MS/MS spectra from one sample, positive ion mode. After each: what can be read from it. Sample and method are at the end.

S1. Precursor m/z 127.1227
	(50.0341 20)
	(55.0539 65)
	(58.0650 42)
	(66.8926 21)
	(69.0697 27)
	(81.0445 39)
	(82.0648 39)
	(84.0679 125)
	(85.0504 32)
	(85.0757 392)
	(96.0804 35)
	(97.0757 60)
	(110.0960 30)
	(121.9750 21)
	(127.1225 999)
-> Likely formula C7H14N2 ([M+H]+, ion C7H15N2+). Estimated probability 0.92. Retention 186 s. Energy setting: 35.
Possible structures for C7H14N2 [M+H]+ (probability): 2-butyl-4,5-dihydro-1H-imidazole, CCCCC1=NCCN1: 52%; 4-butyl-2,3-dihydro-1H-imidazole, CCCCC1=CNCN1: 5%; none of these: 43%
Fragment ions: 127.1225: precursor; 110.0960: C7H12N+; 97.0757: C5H9N2+; 96.0804: C6H10N+; 85.0757: C4H9N2+; 82.0648: C5H8N+; 69.0697: C5H9+; 58.0650: C3H8N+; 55.0539: C4H7+

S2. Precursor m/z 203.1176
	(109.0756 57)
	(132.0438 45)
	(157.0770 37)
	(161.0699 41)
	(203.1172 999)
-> The ion is C12H15N2O+. Estimated probability 0.97. Retention 187 s. Energy setting: 35.
Fragment ions: 203.1172: precursor; 161.0699: C9H9N2O+; 132.0438: C8H6NO+; 109.0756: C6H9N2+

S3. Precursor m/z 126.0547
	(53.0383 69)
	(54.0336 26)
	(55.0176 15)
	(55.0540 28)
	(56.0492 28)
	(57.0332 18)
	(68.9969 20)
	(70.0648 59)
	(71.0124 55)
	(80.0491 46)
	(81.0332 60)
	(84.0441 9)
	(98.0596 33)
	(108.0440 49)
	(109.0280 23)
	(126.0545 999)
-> The ion is C6H8NO2+. Estimated probability 1.00. Retention 187 s. Energy setting: 35.
Fragment ions: 126.0545: precursor; 109.0280: C6H5O2+; 108.0440: C6H6NO+; 98.0596: C5H8NO+; 84.0441: C4H6NO+; 81.0332: C5H5O+; 80.0491: C5H6N+; 71.0124: C3H3O2+; 70.0648: C4H8N+; 68.9969: C3HO2+; 57.0332: C3H5O+; 56.0492: C3H6N+; 55.0540: C4H7+; 55.0176: C3H3O+; 54.0336: C3H4N+; 53.0383: C4H5+

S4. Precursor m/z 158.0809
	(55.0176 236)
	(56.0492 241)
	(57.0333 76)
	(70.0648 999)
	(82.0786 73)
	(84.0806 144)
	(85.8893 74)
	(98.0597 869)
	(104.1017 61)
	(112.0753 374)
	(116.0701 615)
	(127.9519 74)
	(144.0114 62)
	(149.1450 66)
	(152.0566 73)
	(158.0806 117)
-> The ion is C7H12NO3+. Estimated probability 1.00. Retention 188 s. Energy setting: 35.
Fragment ions: 158.0806: precursor; 116.0701: C5H10NO2+; 112.0753: C6H10NO+; 98.0597: C5H8NO+; 84.0806: C5H10N+; 70.0648: C4H8N+; 57.0333: C3H5O+; 56.0492: C3H6N+; 55.0176: C3H3O+

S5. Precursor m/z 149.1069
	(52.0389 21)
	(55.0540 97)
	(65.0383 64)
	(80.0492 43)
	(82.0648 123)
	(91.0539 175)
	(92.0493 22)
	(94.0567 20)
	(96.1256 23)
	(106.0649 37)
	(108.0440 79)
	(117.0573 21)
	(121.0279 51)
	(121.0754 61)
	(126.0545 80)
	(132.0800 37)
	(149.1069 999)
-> The ion is C9H13N2+. Estimated probability 1.00. Retention 188 s. Energy setting: 35.
Possible structures for C9H12N2 [M+H]+ (probability): benzyl(ethyl)diazene, CCN=NCc1ccccc1: 5%; 7-Methyl-1,2,3,4-tetrahydro-1,8-naphthyridine, Cc1ccc2c(n1)NCCC2: 5%; none of these: 90%
Fragment ions: 149.1069: precursor; 132.0800: C9H10N+; 121.0754: C7H9N2+; 117.0573: C8H7N+•; 106.0649: C7H8N+; 92.0493: C6H6N+; 91.0539: C7H7+; 82.0648: C5H8N+; 80.0492: C5H6N+; 65.0383: C5H5+; 55.0540: C4H7+

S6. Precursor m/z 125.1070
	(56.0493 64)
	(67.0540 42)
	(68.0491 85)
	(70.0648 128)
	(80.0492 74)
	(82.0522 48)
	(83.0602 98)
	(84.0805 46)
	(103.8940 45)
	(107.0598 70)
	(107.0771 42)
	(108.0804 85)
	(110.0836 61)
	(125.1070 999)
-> The ion is C7H13N2+. Estimated probability 1.00. Retention 188 s. Energy setting: 35.
Fragment ions: 125.1070: precursor; 108.0804: C7H10N+; 84.0805: C5H10N+; 83.0602: C4H7N2+; 80.0492: C5H6N+; 70.0648: C4H8N+; 68.0491: C4H6N+; 67.0540: C5H7+; 56.0493: C3H6N+

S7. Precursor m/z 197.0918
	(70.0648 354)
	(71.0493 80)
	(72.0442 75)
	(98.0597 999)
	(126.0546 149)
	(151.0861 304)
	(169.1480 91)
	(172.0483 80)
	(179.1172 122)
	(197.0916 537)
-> The ion is C9H13N2O3+. Estimated probability 0.99. Retention 189 s. Energy setting: 35.
Fragment ions: 197.0916: precursor; 151.0861: C8H11N2O+; 126.0546: C6H8NO2+; 98.0597: C5H8NO+; 72.0442: C3H6NO+; 71.0493: C4H7O+; 70.0648: C4H8N+

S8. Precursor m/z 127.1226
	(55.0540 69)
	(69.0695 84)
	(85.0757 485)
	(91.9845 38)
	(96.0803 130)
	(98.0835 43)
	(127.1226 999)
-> Likely formula C7H14N2 ([M+H]+, ion C7H15N2+). Estimated probability 0.75. Retention 190 s. Energy setting: 35.
Possible structures for C7H14N2 [M+H]+ (probability): N,N'-Diisopropylcarbodiimide, CC(C)N=C=NC(C)C: 31%; none of these: 69%
Fragment ions: 127.1226: precursor; 96.0803: C6H10N+; 85.0757: C4H9N2+; 69.0695: C5H9+; 55.0540: C4H7+

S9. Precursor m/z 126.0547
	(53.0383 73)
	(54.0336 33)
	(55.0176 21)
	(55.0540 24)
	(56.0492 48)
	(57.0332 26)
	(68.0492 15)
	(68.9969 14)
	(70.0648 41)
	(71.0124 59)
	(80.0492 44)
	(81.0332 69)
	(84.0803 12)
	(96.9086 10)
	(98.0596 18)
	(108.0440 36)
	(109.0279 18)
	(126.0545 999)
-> The ion is C6H8NO2+. Estimated probability 1.00. Retention 190 s. Energy setting: 35.
Fragment ions: 126.0545: precursor; 109.0279: C6H5O2+; 108.0440: C6H6NO+; 98.0596: C5H8NO+; 81.0332: C5H5O+; 80.0492: C5H6N+; 71.0124: C3H3O2+; 70.0648: C4H8N+; 68.9969: C3HO2+; 68.0492: C4H6N+; 57.0332: C3H5O+; 56.0492: C3H6N+; 55.0540: C4H7+; 55.0176: C3H3O+; 54.0336: C3H4N+; 53.0383: C4H5+

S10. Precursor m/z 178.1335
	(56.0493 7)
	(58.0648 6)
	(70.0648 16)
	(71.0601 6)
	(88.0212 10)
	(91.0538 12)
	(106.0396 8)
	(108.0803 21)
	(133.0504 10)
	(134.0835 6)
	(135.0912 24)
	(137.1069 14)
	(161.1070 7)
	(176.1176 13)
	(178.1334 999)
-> The ion is C10H16N3+. Estimated probability 1.00. Retention 191 s. Energy setting: 35.
Fragment ions: 178.1334: precursor; 161.1070: C10H13N2+; 137.1069: C8H13N2+; 135.0912: C8H11N2+; 134.0835: C8H10N2+•; 108.0803: C7H10N+; 106.0396: C5H4N3+; 91.0538: C7H7+; 71.0601: C3H7N2+; 70.0648: C4H8N+; 58.0648: C3H8N+; 56.0493: C3H6N+

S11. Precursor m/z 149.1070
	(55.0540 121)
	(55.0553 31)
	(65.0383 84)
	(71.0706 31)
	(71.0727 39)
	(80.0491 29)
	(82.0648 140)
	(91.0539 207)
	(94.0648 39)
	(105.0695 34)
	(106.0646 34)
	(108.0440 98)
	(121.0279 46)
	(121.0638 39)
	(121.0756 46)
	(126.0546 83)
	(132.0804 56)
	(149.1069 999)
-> The ion is C9H13N2+. Estimated probability 1.00. Retention 192 s. Energy setting: 35.
Possible structures for C9H12N2 [M+H]+ (probability): benzyl(ethyl)diazene, CCN=NCc1ccccc1: 5%; 7-Methyl-1,2,3,4-tetrahydro-1,8-naphthyridine, Cc1ccc2c(n1)NCCC2: 5%; none of these: 90%
Fragment ions: 149.1069: precursor; 132.0804: C9H10N+; 121.0756: C7H9N2+; 106.0646: C7H8N+; 105.0695: C8H9+; 94.0648: C6H8N+; 91.0539: C7H7+; 82.0648: C5H8N+; 80.0491: C5H6N+; 65.0383: C5H5+; 55.0540: C4H7+

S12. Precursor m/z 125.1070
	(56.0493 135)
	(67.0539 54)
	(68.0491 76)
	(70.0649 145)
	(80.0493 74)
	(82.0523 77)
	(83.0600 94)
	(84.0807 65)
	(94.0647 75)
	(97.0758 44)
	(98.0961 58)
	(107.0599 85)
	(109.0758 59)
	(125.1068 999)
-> The ion is C7H13N2+. Estimated probability 1.00. Retention 192 s. Energy setting: 35.
Fragment ions: 125.1068: precursor; 109.0758: C6H9N2+; 98.0961: C6H12N+; 97.0758: C5H9N2+; 94.0647: C6H8N+; 84.0807: C5H10N+; 83.0600: C4H7N2+; 80.0493: C5H6N+; 70.0649: C4H8N+; 68.0491: C4H6N+; 67.0539: C5H7+; 56.0493: C3H6N+

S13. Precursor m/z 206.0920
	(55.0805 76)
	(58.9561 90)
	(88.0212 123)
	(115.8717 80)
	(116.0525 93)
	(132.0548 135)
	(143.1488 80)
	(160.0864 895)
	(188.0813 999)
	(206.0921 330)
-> Likely formula C10H11N3O2 ([M+H]+, ion C10H12N3O2+). Estimated probability 0.97. Retention 192 s. Energy setting: 35.
Possible structures for C10H11N3O2 [M+H]+ (probability): 4-(1H-imidazo[4,5-b]pyridin-2-yl)butanoic acid, O=C(O)CCCc1nc2ncccc2[nH]1: 46%; none of these: 54%
Fragment ions: 206.0921: precursor; 188.0813: C10H10N3O+; 160.0864: C9H10N3+; 132.0548: C7H6N3+

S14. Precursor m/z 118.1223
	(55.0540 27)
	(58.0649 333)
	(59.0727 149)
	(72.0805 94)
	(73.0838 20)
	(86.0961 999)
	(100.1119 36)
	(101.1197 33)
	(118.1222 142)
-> The ion is C6H16NO+. Estimated probability 1.00. Retention 192 s. Energy setting: 35.
Fragment ions: 118.1222: precursor; 86.0961: C5H12N+; 72.0805: C4H10N+; 58.0649: C3H8N+

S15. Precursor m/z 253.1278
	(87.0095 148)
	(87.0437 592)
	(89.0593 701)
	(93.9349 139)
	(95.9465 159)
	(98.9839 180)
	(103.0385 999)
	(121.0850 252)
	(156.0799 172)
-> Likely formula C10H20O7 ([M+H]+, ion C10H21O7+). Estimated probability 0.95. Retention 193 s. Energy setting: 35.
Possible structures for C10H20O7 [M+H]+ (probability): O=C(CO)OCCOCCOCCOCCO: 15%; none of these: 85%
Fragment ions: 121.0850: C5H13O3+; 103.0385: C4H7O3+; 89.0593: C4H9O2+; 87.0437: C4H7O2+

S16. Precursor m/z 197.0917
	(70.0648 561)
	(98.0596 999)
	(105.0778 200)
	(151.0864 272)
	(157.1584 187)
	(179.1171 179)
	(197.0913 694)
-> The ion is C9H13N2O3+. Estimated probability 0.99. Retention 193 s. Energy setting: 35.
Fragment ions: 197.0913: precursor; 151.0864: C8H11N2O+; 98.0596: C5H8NO+; 70.0648: C4H8N+

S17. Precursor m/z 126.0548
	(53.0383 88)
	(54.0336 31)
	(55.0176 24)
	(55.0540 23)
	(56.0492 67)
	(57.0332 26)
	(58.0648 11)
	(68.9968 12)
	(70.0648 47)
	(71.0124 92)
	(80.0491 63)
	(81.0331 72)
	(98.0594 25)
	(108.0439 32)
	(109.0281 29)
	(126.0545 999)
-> The ion is C6H8NO2+. Estimated probability 1.00. Retention 194 s. Energy setting: 35.
Fragment ions: 126.0545: precursor; 109.0281: C6H5O2+; 108.0439: C6H6NO+; 98.0594: C5H8NO+; 81.0331: C5H5O+; 80.0491: C5H6N+; 71.0124: C3H3O2+; 70.0648: C4H8N+; 68.9968: C3HO2+; 57.0332: C3H5O+; 56.0492: C3H6N+; 55.0540: C4H7+; 55.0176: C3H3O+; 54.0336: C3H4N+; 53.0383: C4H5+

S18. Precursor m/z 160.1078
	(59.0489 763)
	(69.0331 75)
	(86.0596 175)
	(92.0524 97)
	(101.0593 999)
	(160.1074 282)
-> Likely formula C6H13N3O2 ([M+H]+, ion C6H14N3O2+). Estimated probability 1.00. Retention 194 s. Energy setting: 35.
Possible structures for C6H13N3O2 [M+H]+ (probability): Guanidinobutyric acid methyl ester, COC(=O)CCCNC(=N)N: 49%; none of these: 51%
Fragment ions: 160.1074: precursor; 101.0593: C5H9O2+; 86.0596: C4H8NO+; 69.0331: C4H5O+; 59.0489: C3H7O+

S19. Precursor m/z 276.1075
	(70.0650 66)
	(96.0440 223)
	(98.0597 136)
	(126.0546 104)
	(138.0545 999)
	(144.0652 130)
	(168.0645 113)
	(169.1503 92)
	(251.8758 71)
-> Ion formula probably C11H18NO7+. Estimated probability 0.72. Retention 194 s. Energy setting: 35.
Fragment ions: 168.0645: C8H10NO3+; 144.0652: C6H10NO3+; 138.0545: C7H8NO2+; 126.0546: C6H8NO2+; 98.0597: C5H8NO+; 96.0440: C5H6NO+; 70.0650: C4H8N+

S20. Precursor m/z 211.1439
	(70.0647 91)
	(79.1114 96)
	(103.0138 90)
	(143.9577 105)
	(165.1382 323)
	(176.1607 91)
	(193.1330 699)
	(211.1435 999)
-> The ion is C11H19N2O2+. Estimated probability 1.00. Retention 194 s. Energy setting: 35.
Possible structures for C11H18N2O2 [M+H]+ (probability): 8-(1H-imidazol-5-yl)octanoic acid, O=C(O)CCCCCCCc1cnc[nH]1: 22%; Cyclo(proline-leucine), CC(C)CC1NC(=O)C2CCCN2C1=O: 7%; none of these: 71%
Fragment ions: 211.1435: precursor; 193.1330: C11H17N2O+; 165.1382: C10H17N2+; 70.0647: C4H8N+

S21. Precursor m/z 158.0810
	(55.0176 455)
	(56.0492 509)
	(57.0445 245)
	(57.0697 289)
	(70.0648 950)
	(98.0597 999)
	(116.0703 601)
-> The ion is C7H12NO3+. Estimated probability 1.00. Retention 194 s. Energy setting: 35.
Fragment ions: 116.0703: C5H10NO2+; 98.0597: C5H8NO+; 70.0648: C4H8N+; 57.0697: C4H9+; 56.0492: C3H6N+; 55.0176: C3H3O+

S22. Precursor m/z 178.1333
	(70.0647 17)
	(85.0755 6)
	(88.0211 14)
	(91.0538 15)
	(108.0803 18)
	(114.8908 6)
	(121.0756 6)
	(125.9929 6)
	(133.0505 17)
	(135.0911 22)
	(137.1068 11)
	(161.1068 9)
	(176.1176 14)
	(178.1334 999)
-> The ion is C10H16N3+. Estimated probability 0.91. Retention 194 s. Energy setting: 35.
Fragment ions: 178.1334: precursor; 161.1068: C10H13N2+; 137.1068: C8H13N2+; 135.0911: C8H11N2+; 121.0756: C7H9N2+; 108.0803: C7H10N+; 91.0538: C7H7+; 85.0755: C4H9N2+; 70.0647: C4H8N+

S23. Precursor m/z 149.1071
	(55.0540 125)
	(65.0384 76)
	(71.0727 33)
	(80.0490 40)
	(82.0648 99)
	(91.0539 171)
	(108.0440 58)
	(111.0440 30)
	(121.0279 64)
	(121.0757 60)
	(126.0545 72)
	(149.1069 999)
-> The ion is C9H13N2+. Estimated probability 1.00. Retention 195 s. Energy setting: 35.
Possible structures for C9H12N2 [M+H]+ (probability): benzyl(ethyl)diazene, CCN=NCc1ccccc1: 5%; 7-Methyl-1,2,3,4-tetrahydro-1,8-naphthyridine, Cc1ccc2c(n1)NCCC2: 5%; none of these: 90%
Fragment ions: 149.1069: precursor; 121.0757: C7H9N2+; 91.0539: C7H7+; 82.0648: C5H8N+; 80.0490: C5H6N+; 65.0384: C5H5+; 55.0540: C4H7+

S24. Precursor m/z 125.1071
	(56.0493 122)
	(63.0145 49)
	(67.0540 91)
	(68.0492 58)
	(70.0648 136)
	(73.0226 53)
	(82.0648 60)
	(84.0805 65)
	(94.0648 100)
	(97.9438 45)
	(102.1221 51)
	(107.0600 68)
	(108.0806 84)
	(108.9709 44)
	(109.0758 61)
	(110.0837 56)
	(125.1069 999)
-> The ion is C7H13N2+. Estimated probability 0.97. Retention 195 s. Energy setting: 35.
Fragment ions: 125.1069: precursor; 109.0758: C6H9N2+; 108.0806: C7H10N+; 94.0648: C6H8N+; 84.0805: C5H10N+; 82.0648: C5H8N+; 70.0648: C4H8N+; 68.0492: C4H6N+; 67.0540: C5H7+; 56.0493: C3H6N+

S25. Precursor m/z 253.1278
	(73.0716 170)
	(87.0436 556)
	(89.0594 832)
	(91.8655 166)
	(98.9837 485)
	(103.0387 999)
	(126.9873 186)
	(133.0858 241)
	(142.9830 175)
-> Likely formula C10H20O7 ([M+H]+, ion C10H21O7+). Estimated probability 0.96. Retention 196 s. Energy setting: 35.
Possible structures for C10H20O7 [M+H]+ (probability): O=C(CO)OCCOCCOCCOCCO: 15%; none of these: 85%
Fragment ions: 133.0858: C6H13O3+; 126.9873: CH3O7+; 103.0387: C4H7O3+; 89.0594: C4H9O2+; 87.0436: C4H7O2+

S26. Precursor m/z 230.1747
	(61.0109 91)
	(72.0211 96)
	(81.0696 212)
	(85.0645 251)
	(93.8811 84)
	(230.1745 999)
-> The ion is C12H24NO3+. Estimated probability 0.98. Retention 196 s. Energy setting: 35.
Fragment ions: 230.1745: precursor; 85.0645: C5H9O+; 81.0696: C6H9+

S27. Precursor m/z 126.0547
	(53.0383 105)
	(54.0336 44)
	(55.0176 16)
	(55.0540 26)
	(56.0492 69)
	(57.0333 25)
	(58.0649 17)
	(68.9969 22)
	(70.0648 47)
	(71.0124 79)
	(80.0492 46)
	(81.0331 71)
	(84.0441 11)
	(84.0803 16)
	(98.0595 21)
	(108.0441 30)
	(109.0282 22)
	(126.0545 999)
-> The ion is C6H8NO2+. Estimated probability 1.00. Retention 197 s. Energy setting: 35.
Fragment ions: 126.0545: precursor; 109.0282: C6H5O2+; 108.0441: C6H6NO+; 98.0595: C5H8NO+; 84.0441: C4H6NO+; 81.0331: C5H5O+; 80.0492: C5H6N+; 71.0124: C3H3O2+; 70.0648: C4H8N+; 68.9969: C3HO2+; 57.0333: C3H5O+; 56.0492: C3H6N+; 55.0540: C4H7+; 55.0176: C3H3O+; 54.0336: C3H4N+; 53.0383: C4H5+

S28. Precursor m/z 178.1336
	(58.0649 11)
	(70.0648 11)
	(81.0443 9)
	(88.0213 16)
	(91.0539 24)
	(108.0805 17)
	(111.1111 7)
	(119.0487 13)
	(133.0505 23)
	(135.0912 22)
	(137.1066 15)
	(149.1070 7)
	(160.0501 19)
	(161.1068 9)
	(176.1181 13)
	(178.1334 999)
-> The ion is C10H16N3+. Estimated probability 0.91. Retention 197 s. Energy setting: 35.
Fragment ions: 178.1334: precursor; 161.1068: C10H13N2+; 149.1070: C9H13N2+; 137.1066: C8H13N2+; 135.0912: C8H11N2+; 108.0805: C7H10N+; 91.0539: C7H7+; 81.0443: C4H5N2+; 70.0648: C4H8N+; 58.0649: C3H8N+

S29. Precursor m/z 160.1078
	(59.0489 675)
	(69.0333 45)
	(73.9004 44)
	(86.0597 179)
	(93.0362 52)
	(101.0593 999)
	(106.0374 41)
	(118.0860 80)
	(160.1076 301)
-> Likely formula C6H13N3O2 ([M+H]+, ion C6H14N3O2+). Class: Carboxylic acids and derivatives. Estimated probability 1.00. Retention 197 s. Energy setting: 35.
Possible structures for C6H13N3O2 [M+H]+ (probability): Guanidinobutyric acid methyl ester, COC(=O)CCCNC(=N)N: 49%; none of these: 51%
Fragment ions: 160.1076: precursor; 118.0860: C5H12NO2+; 101.0593: C5H9O2+; 86.0597: C4H8NO+; 69.0333: C4H5O+; 59.0489: C3H7O+

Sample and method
Source: Homo sapiens
Mass spectrometer: Obitrap ID-X Tribrid
Sample: clinical group: deceased body donor; method: HILIC, positive ESI, metabolomics; time: 219 days post-mortem; decomposition stage: Skeletonised; material: tibial bone
Data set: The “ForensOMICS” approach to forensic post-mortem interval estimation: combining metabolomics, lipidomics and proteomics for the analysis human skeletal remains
